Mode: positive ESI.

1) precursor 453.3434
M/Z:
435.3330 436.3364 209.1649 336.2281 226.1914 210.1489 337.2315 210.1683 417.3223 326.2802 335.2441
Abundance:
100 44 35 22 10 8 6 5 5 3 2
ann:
[C24H43N4O3+ (H2O lost)] - [C12H21N2O+] [C18H30N3O3+] [C12H24N3O+] [C12H20NO2+] - - [C24H41N4O2+ (2 H2O lost)] - -
Call: Composition C24H45N4O4+; not identified further. Likely class: Lactams. Estimated probability 1.00. Retention time: 66.4 min.

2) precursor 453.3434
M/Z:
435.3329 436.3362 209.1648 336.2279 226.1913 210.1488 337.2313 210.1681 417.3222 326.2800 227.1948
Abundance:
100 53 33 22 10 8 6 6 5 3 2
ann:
[C24H43N4O3+ (H2O lost)] - [C12H21N2O+] [C18H30N3O3+] [C12H24N3O+] [C12H20NO2+] - - [C24H41N4O2+ (2 H2O lost)] - -
Call: Composition C24H45N4O4+; not identified further. Likely class: Lactams. Estimated probability 1.00. Retention time: 69.6 min.

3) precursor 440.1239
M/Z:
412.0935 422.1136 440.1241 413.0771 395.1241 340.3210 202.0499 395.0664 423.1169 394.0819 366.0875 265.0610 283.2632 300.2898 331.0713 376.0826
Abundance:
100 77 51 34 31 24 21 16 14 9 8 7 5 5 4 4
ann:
[C23H14N3O5+ (C2H4 lost)] [C25H16N3O4+ (H2O lost)] [precursor] - [C24H17N3O3+•] - [C11H8NO3+] - - [C23H12N3O4+ (C2H6O lost)] [C22H12N3O3+ (C3H6O2 lost)] [C15H9N2O3+] - - - -
Call: Ion C25H18N3O5+, likely [M+H]+ of C25H17N3O5; structure open. Estimated probability 0.91. Retention time: 68.5 min.

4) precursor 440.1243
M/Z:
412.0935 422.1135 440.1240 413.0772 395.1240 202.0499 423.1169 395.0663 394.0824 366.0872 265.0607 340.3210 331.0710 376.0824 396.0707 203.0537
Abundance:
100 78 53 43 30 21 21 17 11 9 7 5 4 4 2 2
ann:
[C23H14N3O5+ (C2H4 lost)] [C25H16N3O4+ (H2O lost)] [precursor] - [C24H17N3O3+•] [C11H8NO3+] - - [C23H12N3O4+ (C2H6O lost)] [C22H12N3O3+ (C3H6O2 lost)] [C15H9N2O3+] - [C19H11N2O4+] - - -
Call: Ion C25H18N3O5+, likely [M+H]+ of C25H17N3O5; structure open. Estimated probability 0.91. Retention time: 69.5 min.

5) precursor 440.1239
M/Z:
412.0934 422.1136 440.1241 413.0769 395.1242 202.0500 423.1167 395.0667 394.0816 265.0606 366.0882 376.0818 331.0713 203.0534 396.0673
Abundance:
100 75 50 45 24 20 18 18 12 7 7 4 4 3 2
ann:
[C23H14N3O5+ (C2H4 lost)] [C25H16N3O4+ (H2O lost)] [precursor] - [C24H17N3O3+•] [C11H8NO3+] - - [C23H12N3O4+ (C2H6O lost)] [C15H9N2O3+] [C22H12N3O3+ (C3H6O2 lost)] - - - -
Call: Ion C25H18N3O5+, likely [M+H]+ of C25H17N3O5; structure open. Estimated probability 0.91. Retention time: 71.7 min.

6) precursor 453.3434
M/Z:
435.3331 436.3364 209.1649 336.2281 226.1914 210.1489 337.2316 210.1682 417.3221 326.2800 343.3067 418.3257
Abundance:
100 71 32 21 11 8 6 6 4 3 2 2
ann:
[C24H43N4O3+ (H2O lost)] - [C12H21N2O+] [C18H30N3O3+] [C12H24N3O+] [C12H20NO2+] - - [C24H41N4O2+ (2 H2O lost)] - - -
Call: Composition C24H45N4O4+; not identified further. Likely class: Lactams. Estimated probability 1.00. Retention time: 68.5 min.

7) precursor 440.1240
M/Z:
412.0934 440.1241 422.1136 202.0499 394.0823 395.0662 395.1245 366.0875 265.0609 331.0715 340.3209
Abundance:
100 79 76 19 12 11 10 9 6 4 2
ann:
[C23H14N3O5+ (C2H4 lost)] [precursor] [C25H16N3O4+ (H2O lost)] [C11H8NO3+] [C23H12N3O4+ (C2H6O lost)] - - [C22H12N3O3+ (C3H6O2 lost)] [C15H9N2O3+] - -
Call: Ion C25H18N3O5+, likely [M+H]+ of C25H17N3O5; structure open. Estimated probability 0.92. Retention time: 66.3 min.

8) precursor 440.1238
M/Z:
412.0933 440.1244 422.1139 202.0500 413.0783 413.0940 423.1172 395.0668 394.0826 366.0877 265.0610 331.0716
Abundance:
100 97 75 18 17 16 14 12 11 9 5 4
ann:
[C23H14N3O5+ (C2H4 lost)] [precursor] [C25H16N3O4+ (H2O lost)] [C11H8NO3+] - - - - [C23H12N3O4+ (C2H6O lost)] [C22H12N3O3+ (C3H6O2 lost)] [C15H9N2O3+] -
Call: Ion C25H18N3O5+, likely [M+H]+ of C25H17N3O5; structure open. Estimated probability 0.91. Retention time: 64.7 min.

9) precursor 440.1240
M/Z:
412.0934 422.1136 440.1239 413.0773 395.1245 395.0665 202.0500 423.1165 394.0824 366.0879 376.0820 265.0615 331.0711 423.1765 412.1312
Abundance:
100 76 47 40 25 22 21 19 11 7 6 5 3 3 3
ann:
[C23H14N3O5+ (C2H4 lost)] [C25H16N3O4+ (H2O lost)] [precursor] - [C24H17N3O3+•] - [C11H8NO3+] - [C23H12N3O4+ (C2H6O lost)] [C22H12N3O3+ (C3H6O2 lost)] - [C15H9N2O3+] - - -
Call: Ion C25H18N3O5+, likely [M+H]+ of C25H17N3O5; structure open. Estimated probability 0.91. Retention time: 73.0 min.

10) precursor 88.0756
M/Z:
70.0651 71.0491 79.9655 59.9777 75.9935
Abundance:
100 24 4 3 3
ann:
[C4H8N+ (H2O lost)] [C4H7O+ (NH3 lost)] - - -
Call: Ion C4H10NO+, likely [M+H]+ of C4H9NO; structure open. Estimated probability 0.90. Retention time: 74.4 min.
Possible structures for C4H9NO [M+H]+ (probability): 3-aminobut-3-en-2-ol, C=C(N)C(C)O 26%; 2-methylazetidin-2-ol, CC1(O)CCN1 17%; 2-(aminomethyl)cyclopropan-1-ol, NCC1CC1O 9%; not listed 48%

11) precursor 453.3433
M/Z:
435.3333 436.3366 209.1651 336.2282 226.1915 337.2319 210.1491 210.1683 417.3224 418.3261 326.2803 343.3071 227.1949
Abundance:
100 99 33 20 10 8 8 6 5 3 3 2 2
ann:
[C24H43N4O3+ (H2O lost)] - [C12H21N2O+] [C18H30N3O3+] [C12H24N3O+] - [C12H20NO2+] - [C24H41N4O2+ (2 H2O lost)] - - - -
Call: Composition C24H45N4O4+; not identified further. Likely class: Lactams. Estimated probability 1.00. Retention time: 71.6 min.

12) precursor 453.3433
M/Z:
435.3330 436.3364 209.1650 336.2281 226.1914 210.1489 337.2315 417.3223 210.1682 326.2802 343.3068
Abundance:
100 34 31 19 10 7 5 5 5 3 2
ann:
[C24H43N4O3+ (H2O lost)] - [C12H21N2O+] [C18H30N3O3+] [C12H24N3O+] [C12H20NO2+] - [C24H41N4O2+ (2 H2O lost)] - - -
Call: Composition C24H45N4O4+; not identified further. Likely class: Lactams. Estimated probability 1.00. Retention time: 64.3 min.

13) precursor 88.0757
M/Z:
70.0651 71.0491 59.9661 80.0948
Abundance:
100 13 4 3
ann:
[C4H8N+ (H2O lost)] [C4H7O+ (NH3 lost)] - -
Call: Ion C4H10NO+, likely [M+H]+ of C4H9NO; structure open. Estimated probability 0.93. Retention time: 75.4 min.
Possible structures for C4H9NO [M+H]+ (probability): 2-methylazetidin-2-ol, CC1(O)CCN1 18%; 3-aminobut-3-en-2-ol, C=C(N)C(C)O 10%; 3-methylazetidin-2-ol, CC1CNC1O 6%; 2-(1-Aziridinyl)ethanol, OCCN1CC1 4%; not listed 62%

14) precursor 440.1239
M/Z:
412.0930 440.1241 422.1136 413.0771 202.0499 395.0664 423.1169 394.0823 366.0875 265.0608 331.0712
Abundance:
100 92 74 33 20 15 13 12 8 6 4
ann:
[C23H14N3O5+ (C2H4 lost)] [precursor] [C25H16N3O4+ (H2O lost)] - [C11H8NO3+] - - [C23H12N3O4+ (C2H6O lost)] [C22H12N3O3+ (C3H6O2 lost)] [C15H9N2O3+] -
Call: Ion C25H18N3O5+, likely [M+H]+ of C25H17N3O5; structure open. Estimated probability 0.91. Retention time: 65.0 min.

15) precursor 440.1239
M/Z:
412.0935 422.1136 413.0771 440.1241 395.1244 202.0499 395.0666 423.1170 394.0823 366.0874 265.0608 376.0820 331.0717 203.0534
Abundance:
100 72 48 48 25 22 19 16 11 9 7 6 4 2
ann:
[C23H14N3O5+ (C2H4 lost)] [C25H16N3O4+ (H2O lost)] - [precursor] [C24H17N3O3+•] [C11H8NO3+] - - [C23H12N3O4+ (C2H6O lost)] [C22H12N3O3+ (C3H6O2 lost)] [C15H9N2O3+] - - -
Call: Ion C25H18N3O5+, likely [M+H]+ of C25H17N3O5; structure open. Estimated probability 0.91. Retention time: 70.6 min.

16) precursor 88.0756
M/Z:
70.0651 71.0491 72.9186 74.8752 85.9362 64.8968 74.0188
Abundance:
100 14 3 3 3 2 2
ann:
[C4H8N+ (H2O lost)] [C4H7O+ (NH3 lost)] - - - - -
Call: Ion C4H10NO+, likely [M+H]+ of C4H9NO; structure open. Estimated probability 0.93. Retention time: 76.5 min.
Possible structures for C4H9NO [M+H]+ (probability): 3-iminobutan-2-ol, CC(=N)C(C)O 6%; 4-iminobutan-2-ol, CC(O)CC=N 6%; 4-iminobutan-1-ol, N=CCCCO 5%; not listed 83%

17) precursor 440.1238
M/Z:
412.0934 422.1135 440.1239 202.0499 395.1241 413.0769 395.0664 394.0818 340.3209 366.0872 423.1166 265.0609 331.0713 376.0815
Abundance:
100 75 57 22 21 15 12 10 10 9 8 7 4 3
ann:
[C23H14N3O5+ (C2H4 lost)] [C25H16N3O4+ (H2O lost)] [precursor] [C11H8NO3+] [C24H17N3O3+•] - - [C23H12N3O4+ (C2H6O lost)] - [C22H12N3O3+ (C3H6O2 lost)] - [C15H9N2O3+] [C19H11N2O4+] -
Call: Ion C25H18N3O5+, likely [M+H]+ of C25H17N3O5; structure open. Estimated probability 0.92. Retention time: 67.4 min.

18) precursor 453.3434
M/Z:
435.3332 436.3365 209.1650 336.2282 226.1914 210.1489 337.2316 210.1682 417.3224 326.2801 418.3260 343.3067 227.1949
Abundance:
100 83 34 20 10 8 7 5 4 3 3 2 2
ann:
[C24H43N4O3+ (H2O lost)] - [C12H21N2O+] [C18H30N3O3+] [C12H24N3O+] [C12H20NO2+] - - [C24H41N4O2+ (2 H2O lost)] - - - -
Call: Composition C24H45N4O4+; not identified further. Likely class: Lactams. Estimated probability 1.00. Retention time: 70.6 min.

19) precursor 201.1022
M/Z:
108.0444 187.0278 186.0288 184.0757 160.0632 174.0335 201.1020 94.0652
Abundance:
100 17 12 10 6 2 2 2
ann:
[C6H6NO+ from *Oc1ccc(N)cc1] - - [C12H10NO+ (NH3 lost)] - - [precursor] -
Call: Best structure, with high confidence: 4,4`-Oxydianiline, Nc1ccc(Oc2ccc(N)cc2)cc1 (C12H12N2O, [M+H]+). Estimated probability 0.91. Retention time: 66.5 min.
Possible structures for C12H12N2O [M+H]+ (probability): 4,4`-Oxydianiline, Nc1ccc(Oc2ccc(N)cc2)cc1 91%; not listed 9%

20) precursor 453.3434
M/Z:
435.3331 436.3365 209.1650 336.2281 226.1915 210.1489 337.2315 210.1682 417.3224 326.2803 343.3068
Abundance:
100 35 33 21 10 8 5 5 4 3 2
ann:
[C24H43N4O3+ (H2O lost)] - [C12H21N2O+] [C18H30N3O3+] [C12H24N3O+] [C12H20NO2+] - - [C24H41N4O2+ (2 H2O lost)] - -
Call: Composition C24H45N4O4+; not identified further. Likely class: Lactams. Estimated probability 1.00. Retention time: 67.5 min.

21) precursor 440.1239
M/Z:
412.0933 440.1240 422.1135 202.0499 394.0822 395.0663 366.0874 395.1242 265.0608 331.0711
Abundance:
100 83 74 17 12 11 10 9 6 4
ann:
[C23H14N3O5+ (C2H4 lost)] [precursor] [C25H16N3O4+ (H2O lost)] [C11H8NO3+] [C23H12N3O4+ (C2H6O lost)] - [C22H12N3O3+ (C3H6O2 lost)] - [C15H9N2O3+] -
Call: Ion C25H18N3O5+, likely [M+H]+ of C25H17N3O5; structure open. Estimated probability 0.92. Retention time: 65.3 min.

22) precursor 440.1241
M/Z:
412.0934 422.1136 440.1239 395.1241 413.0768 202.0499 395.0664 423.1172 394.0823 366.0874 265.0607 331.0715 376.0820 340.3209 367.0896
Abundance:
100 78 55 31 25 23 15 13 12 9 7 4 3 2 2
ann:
[C23H14N3O5+ (C2H4 lost)] [C25H16N3O4+ (H2O lost)] [precursor] [C24H17N3O3+•] - [C11H8NO3+] - - [C23H12N3O4+ (C2H6O lost)] [C22H12N3O3+ (C3H6O2 lost)] [C15H9N2O3+] - - - -
Call: Ion C25H18N3O5+, likely [M+H]+ of C25H17N3O5; structure open. Estimated probability 0.92. Retention time: 64.2 min.

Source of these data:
Source given for the study: environmental samples
Acquired on: LTQ Orbitrap Velos Pro
This injection: setting: Laurel stream; treatment: DBNPA biocide; health: hydraulic fracturing impacted; microcosm type: biotic; time: day 21; material: stream water
Dataset: The impacts of the biocide 2-2-dibromo-3-nitrilopropionamide on microbial community structure and degradation potential in streams impacted by hydraulic fracturing activity
Keywords: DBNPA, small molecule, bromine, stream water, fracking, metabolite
